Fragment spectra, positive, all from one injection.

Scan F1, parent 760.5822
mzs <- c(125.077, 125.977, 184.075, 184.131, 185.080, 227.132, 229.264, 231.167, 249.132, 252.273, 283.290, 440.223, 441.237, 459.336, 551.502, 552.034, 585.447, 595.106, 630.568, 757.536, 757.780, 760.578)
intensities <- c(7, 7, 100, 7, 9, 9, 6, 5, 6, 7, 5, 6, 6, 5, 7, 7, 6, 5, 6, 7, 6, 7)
label <- c(NA, NA, "C12H10NO+", NA, NA, NA, NA, NA, NA, NA, NA, NA, NA, NA, "C35H67O4+", NA, "C30H66O8P+", NA, NA, NA, NA, "C42H83NO8P+ precursor")
-> [M+H]+ of PC 34:1, C42H82NO8P (rule-based lipid annotation). Sum composition; the individual chains are not resolved. It comes off at 12.4 min.

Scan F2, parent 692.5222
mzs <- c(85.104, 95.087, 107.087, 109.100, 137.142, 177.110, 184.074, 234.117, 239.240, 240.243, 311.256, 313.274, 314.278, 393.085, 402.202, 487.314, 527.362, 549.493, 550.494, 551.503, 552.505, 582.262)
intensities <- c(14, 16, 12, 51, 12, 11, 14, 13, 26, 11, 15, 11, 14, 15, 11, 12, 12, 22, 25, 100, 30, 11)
label <- c(NA, "C7H11+", NA, "C8H13+", NA, NA, NA, NA, NA, NA, "C19H35O3+", "C19H37O3+", NA, NA, NA, NA, NA, NA, "C31H69NO4P+", "C35H67O4+", NA, NA)
-> The ion is C37H75NO8P+. Likely class: Glycerophospholipids. It comes off at 8.7 min.

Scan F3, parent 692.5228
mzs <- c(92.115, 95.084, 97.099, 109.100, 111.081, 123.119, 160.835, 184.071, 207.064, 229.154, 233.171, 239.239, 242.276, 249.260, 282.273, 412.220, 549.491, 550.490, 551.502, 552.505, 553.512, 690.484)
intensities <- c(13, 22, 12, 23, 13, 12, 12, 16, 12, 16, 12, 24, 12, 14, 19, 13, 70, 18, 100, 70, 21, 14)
label <- c(NA, "C7H11+", NA, "C8H13+", "C7H11O+", NA, NA, NA, "C11H11O4+", NA, NA, NA, NA, "C18H33+", NA, NA, "C35H65O4+", NA, "C35H67O4+", NA, NA, NA)
-> The ion is C37H75NO8P+. It comes off at 9.7 min.

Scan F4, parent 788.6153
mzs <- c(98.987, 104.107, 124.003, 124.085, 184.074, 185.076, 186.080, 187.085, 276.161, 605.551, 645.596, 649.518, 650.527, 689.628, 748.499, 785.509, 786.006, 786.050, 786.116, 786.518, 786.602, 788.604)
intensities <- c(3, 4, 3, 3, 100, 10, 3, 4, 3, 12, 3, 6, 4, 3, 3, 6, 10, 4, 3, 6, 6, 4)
label <- c(NA, NA, NA, NA, "C5H15NO4P+", NA, NA, NA, NA, "C39H73O4+", NA, "C36H74O7P+", NA, NA, NA, NA, NA, NA, NA, NA, NA, NA)
-> Level 3: PC 36:1 | C44H86NO8P | [M+H]+. It comes off at 10.4 min.

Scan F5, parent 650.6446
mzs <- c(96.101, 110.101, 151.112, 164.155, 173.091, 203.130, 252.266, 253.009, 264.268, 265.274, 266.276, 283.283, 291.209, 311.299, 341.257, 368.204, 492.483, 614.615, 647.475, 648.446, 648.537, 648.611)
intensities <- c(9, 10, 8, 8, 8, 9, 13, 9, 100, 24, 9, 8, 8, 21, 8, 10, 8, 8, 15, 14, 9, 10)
label <- c(NA, NA, "C10H15O+", NA, NA, NA, NA, NA, "C18H34N+", NA, NA, NA, NA, NA, NA, NA, NA, NA, NA, NA, NA, NA)
-> Level 3: Cer 18:1;O2/24:0 | C42H83NO3 | [M+H]+. It comes off at 9.5 min.

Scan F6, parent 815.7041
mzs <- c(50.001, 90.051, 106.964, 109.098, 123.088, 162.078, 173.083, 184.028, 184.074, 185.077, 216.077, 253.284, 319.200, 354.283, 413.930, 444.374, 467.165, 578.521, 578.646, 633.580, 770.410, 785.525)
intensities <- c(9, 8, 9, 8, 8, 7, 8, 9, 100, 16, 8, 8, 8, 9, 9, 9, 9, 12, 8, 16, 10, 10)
label <- c(NA, NA, NA, NA, NA, NA, NA, NA, "C5H15NO4P+", NA, "C9H15NO3P+", NA, NA, NA, NA, NA, NA, NA, NA, NA, NA, NA)
-> Level 3: SM 42:1;O2 | C47H95N2O6P | [M+H]+. It comes off at 8.4 min.

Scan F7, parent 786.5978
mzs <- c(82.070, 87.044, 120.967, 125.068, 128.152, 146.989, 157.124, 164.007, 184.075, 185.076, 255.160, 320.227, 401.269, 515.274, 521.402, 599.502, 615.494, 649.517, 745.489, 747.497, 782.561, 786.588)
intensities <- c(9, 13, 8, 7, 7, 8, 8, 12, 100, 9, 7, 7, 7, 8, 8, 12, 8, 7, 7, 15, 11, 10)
label <- c(NA, "C4H7O2+", NA, NA, NA, NA, "C9H17O2+", NA, "C12H10NO+", NA, "C14H23O4+", NA, NA, NA, NA, NA, NA, NA, NA, NA, NA, NA)
-> [M+H]+ of PC 36:2, C44H84NO8P (rule-based lipid annotation). It comes off at 10.7 min.

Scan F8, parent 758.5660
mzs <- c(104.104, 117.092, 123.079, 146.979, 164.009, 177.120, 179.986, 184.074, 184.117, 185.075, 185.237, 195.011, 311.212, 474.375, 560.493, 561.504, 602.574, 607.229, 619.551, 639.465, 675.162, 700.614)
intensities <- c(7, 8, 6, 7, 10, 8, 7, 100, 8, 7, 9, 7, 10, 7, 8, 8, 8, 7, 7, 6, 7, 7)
label <- c(NA, "C6H13O2+", NA, NA, NA, NA, NA, "C5H15NO4P+", NA, NA, NA, NA, NA, "C26H53NO4P+", NA, NA, NA, NA, NA, NA, NA, NA)
-> Lipid PC 34:2 (C42H80NO8P, [M+H]+); chains and positions are not fixed. It comes off at 12.6 min.

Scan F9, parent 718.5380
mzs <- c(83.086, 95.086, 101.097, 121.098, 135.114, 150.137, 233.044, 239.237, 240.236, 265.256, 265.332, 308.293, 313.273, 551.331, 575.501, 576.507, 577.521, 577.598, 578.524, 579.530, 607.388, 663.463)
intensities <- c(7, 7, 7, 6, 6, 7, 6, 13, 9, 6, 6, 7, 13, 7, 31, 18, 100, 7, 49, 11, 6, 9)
label <- c("C6H11+", "C7H11+", "C6H13O+", NA, NA, NA, NA, "C16H31O+", NA, NA, NA, "C20H38NO+", "C19H37O3+", NA, "C37H67O4+", "C33H71NO4P+", "C37H69O4+", NA, NA, NA, NA, NA)
-> The ion is C39H77NO8P+. Likely class: Glycerophospholipids. It comes off at 13.1 min.

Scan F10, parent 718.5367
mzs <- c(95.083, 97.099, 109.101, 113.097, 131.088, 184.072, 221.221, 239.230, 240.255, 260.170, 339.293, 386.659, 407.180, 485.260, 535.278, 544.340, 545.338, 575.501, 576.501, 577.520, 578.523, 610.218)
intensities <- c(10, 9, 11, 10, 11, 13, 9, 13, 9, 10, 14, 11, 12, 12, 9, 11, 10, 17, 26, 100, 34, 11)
label <- c(NA, NA, "C8H13+", "C7H13O+", NA, NA, NA, NA, NA, NA, NA, NA, "C18H32O8P+", NA, NA, NA, NA, "C37H67O4+", "C36H66NO4+", "C37H69O4+", NA, NA)
-> The ion is C39H77NO8P+. Likely class: Glycerophospholipids. It comes off at 6.9 min.

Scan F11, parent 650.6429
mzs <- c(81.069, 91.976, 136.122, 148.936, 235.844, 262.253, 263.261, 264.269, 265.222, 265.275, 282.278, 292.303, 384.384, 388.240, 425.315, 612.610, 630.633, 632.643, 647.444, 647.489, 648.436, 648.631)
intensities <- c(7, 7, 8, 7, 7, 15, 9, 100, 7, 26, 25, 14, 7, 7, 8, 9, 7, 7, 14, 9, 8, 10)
label <- c("C6H9+", NA, NA, NA, NA, "C18H32N+", NA, "C18H34N+", NA, NA, "C18H36NO+", NA, "C24H50NO2+", NA, NA, NA, NA, NA, NA, NA, NA, NA)
-> Fragments are those of a ceramide. Mass fits Cer 18:1;O2/24:0, C42H83NO3, as [M+H]+. It comes off at 10.6 min.

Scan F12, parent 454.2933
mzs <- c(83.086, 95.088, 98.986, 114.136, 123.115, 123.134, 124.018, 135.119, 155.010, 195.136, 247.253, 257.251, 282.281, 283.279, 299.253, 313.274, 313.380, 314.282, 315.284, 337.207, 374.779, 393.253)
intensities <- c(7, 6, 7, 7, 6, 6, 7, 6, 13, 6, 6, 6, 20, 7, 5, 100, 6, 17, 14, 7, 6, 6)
label <- c("C6H11+", NA, NA, NA, NA, NA, NA, NA, "C3H8O5P+", NA, NA, NA, "C18H36NO+", NA, NA, "C19H37O3+", NA, NA, NA, NA, NA, NA)
-> Level 3: LPE 16:0 | C21H44NO7P | [M+H]+. It comes off at 6.7 min.

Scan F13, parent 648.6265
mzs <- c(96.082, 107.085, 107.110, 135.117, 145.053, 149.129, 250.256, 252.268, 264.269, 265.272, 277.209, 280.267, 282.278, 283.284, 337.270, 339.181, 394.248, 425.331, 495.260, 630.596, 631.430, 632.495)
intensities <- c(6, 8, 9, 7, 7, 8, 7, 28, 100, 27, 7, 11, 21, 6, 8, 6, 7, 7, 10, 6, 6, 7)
label <- c("C6H10N+", "C8H11+", NA, "C10H15+", NA, NA, NA, "C17H34N+", "C18H34N+", NA, NA, NA, "C18H36NO+", NA, NA, NA, NA, NA, NA, NA, NA, NA)
-> Lipid: Cer 18:1;O2/24:1 (C42H81NO3, [M+H]+). It comes off at 10.2 min.

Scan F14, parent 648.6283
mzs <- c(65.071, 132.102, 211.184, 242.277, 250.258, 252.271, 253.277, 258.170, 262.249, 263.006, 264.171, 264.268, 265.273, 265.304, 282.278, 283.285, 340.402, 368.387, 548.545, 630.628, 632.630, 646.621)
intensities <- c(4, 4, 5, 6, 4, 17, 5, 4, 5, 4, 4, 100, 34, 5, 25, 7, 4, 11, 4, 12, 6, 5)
label <- c(NA, "C6H14NO2+", NA, NA, NA, NA, NA, NA, NA, NA, NA, "C18H34N+", NA, NA, "C18H36NO+", NA, NA, "C24H50NO+", "C36H70NO2+", NA, NA, NA)
-> Head-group and chain ions give ceramide: Cer 18:1;O2/24:1, C42H81NO3, [M+H]+. It comes off at 12.7 min.

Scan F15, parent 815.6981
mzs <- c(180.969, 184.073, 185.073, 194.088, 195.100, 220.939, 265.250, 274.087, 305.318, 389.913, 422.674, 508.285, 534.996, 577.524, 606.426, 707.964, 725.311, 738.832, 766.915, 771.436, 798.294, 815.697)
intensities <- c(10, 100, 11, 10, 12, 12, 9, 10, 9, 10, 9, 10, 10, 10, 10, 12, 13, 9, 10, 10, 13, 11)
label <- c(NA, "C5H15NO4P+", NA, NA, NA, NA, "C18H33O+", NA, NA, NA, NA, NA, NA, NA, NA, NA, NA, NA, NA, NA, NA, "C47H96N2O6P+ precursor")
-> Level 3: SM 42:1;O2 | C47H95N2O6P | [M+H]+. It comes off at 13.4 min.

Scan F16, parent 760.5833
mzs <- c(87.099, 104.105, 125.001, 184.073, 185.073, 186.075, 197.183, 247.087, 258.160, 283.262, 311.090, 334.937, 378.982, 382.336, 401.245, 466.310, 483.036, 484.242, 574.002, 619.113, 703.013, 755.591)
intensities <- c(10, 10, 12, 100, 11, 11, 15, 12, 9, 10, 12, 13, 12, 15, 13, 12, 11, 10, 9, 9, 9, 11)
label <- c(NA, NA, "C2H6O4P+", "C5H15NO4P+", NA, NA, NA, NA, NA, "C18H35O2+", NA, NA, NA, NA, NA, NA, NA, NA, NA, NA, NA, NA)
-> PC 34:1, C42H82NO8P, [M+H]+; phosphatidylcholine by its class-specific fragments. It comes off at 6.6 min.

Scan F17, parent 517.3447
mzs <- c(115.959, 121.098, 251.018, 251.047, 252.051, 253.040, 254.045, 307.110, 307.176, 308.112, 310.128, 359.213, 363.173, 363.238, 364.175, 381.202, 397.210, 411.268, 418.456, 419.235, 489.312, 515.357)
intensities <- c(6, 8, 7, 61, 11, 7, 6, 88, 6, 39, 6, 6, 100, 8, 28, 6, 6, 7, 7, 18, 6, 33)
label <- c(NA, NA, NA, NA, NA, NA, NA, "C16H20O4P+", NA, NA, NA, NA, "C20H28O4P+", NA, NA, NA, NA, "C23H40O4P+", NA, "C24H36O4P+ (C7H14 lost)", "C29H46O4P+ (C2H4 lost)", NA)
-> Likely formula C31H49O4P ([M+H]+, ion C31H50O4P+). Likely class: Organic phosphoric acids and derivatives. It comes off at 10.4 min.
Possible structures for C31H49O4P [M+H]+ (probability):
  CC(C)OP(=O)(Oc1ccc(C(C)(C)C)cc1C(C)(C)C)Oc1ccc(C(C)(C)C)cc1C(C)(C)C (in silico) (0.14)
  CCCOP(=O)(Oc1ccc(C(C)(C)C)cc1C(C)(C)C)Oc1ccc(C(C)(C)C)cc1C(C)(C)C (in silico) (0.06)
  not listed (0.80)

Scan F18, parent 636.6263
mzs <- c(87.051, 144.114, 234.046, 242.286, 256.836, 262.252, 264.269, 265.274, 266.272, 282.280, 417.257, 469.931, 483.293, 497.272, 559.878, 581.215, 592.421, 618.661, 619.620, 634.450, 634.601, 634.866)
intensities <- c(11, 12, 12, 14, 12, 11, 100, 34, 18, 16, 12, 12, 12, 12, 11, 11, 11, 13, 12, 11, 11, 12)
label <- c(NA, NA, NA, "C16H36N+", NA, "C18H32N+", "C18H34N+", NA, NA, "C18H36NO+", NA, NA, NA, NA, NA, NA, NA, NA, NA, NA, NA, NA)
-> Fragments are those of a ceramide. Mass fits Cer 18:1;O2/23:0, C41H81NO3, as [M+H]+. It comes off at 10.9 min.

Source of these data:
Study organism: Homo sapiens
Instrument: maXis
Preparation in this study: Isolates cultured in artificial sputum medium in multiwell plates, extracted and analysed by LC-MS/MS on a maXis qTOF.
Material: culture
Medium: artificial sputum medium
Project: CF Strains ASM Media
Tags: Cystic Fibrosis, isolates, pathogen
